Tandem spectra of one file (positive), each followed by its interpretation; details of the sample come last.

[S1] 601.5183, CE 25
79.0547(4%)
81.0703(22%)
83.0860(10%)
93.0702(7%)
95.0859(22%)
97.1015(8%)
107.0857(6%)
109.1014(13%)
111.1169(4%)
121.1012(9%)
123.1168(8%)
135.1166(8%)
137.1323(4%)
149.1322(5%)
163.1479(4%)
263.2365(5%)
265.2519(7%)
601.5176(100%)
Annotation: Fragments: 95.0859 C7H11+, 81.0703 C6H9+. The ion is C39H69O4+. Class: Glycerolipids. Retention 984 s.

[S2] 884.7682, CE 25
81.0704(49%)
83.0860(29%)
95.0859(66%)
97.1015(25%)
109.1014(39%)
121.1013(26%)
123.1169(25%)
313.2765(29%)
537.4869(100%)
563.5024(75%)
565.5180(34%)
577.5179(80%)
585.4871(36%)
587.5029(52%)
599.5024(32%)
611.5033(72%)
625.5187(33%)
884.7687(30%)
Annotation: The ion is C56H102NO6+. Class: Glycerolipids. Retention 984 s.

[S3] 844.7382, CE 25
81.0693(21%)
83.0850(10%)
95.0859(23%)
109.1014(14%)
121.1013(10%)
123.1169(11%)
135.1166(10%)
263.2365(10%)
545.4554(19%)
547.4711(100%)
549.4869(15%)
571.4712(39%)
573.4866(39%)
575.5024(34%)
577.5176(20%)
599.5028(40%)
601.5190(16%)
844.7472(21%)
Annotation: C53H98NO6+; most likely C53H94O6 as [M+NH4]+. No structure assigned. Class: Glycerolipids. Retention 986 s.

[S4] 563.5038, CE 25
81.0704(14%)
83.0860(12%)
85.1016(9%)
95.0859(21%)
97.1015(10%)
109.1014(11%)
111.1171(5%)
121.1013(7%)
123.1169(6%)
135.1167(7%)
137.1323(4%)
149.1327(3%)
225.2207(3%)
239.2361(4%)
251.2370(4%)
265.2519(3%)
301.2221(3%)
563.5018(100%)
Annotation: C36H67O4+; most likely C36H68O5 as [M+H-H2O]+. No structure assigned. Class: Glycerolipids. Retention 986 s.

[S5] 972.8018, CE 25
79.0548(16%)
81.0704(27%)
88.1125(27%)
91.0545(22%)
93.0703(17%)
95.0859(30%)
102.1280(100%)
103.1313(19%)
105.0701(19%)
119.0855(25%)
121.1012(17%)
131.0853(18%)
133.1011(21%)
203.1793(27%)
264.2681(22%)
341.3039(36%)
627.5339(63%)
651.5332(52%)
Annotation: The ion is C63H106NO6+. Class: Glycerolipids. Retention 986 s.

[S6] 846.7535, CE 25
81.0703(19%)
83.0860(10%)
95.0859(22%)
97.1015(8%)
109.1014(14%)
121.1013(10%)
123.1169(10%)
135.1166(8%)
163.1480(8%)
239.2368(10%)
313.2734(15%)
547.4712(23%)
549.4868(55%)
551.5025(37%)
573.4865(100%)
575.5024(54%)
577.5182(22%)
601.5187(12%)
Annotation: triacylglycerol; TG 50:3; C53H96O6; [M+NH4]+. Retention 987 s.

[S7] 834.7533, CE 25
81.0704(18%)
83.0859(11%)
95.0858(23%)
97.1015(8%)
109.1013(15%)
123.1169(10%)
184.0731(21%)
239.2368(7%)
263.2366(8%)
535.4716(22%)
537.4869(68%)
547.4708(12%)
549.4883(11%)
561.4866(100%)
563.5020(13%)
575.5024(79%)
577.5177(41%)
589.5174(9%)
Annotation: Lipid: TG 49:2 (C52H96O6, [M+NH4]+). Only the total of carbons and double bonds is known. Retention 987 s.

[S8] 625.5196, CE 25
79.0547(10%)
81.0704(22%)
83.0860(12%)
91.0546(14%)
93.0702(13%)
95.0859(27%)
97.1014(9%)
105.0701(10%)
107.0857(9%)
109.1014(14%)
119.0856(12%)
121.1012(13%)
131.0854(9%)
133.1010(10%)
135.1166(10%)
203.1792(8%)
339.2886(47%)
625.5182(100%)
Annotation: Assigned ions: 339.2886 C21H39O3+, 121.1012 C9H13+, 109.1014 C8H13+, 95.0859 C7H11+, 91.0546 C7H7+, 81.0704 C6H9+. The ion is C41H69O4+. Class: Glycerolipids. May be an in-source fragment of S2. Retention 987 s.

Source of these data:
Acquired on: Thermo Q Exactive Plus Orbitrap
Method: positive mode, reversed phase C18
Run type: pooled QC
Sample: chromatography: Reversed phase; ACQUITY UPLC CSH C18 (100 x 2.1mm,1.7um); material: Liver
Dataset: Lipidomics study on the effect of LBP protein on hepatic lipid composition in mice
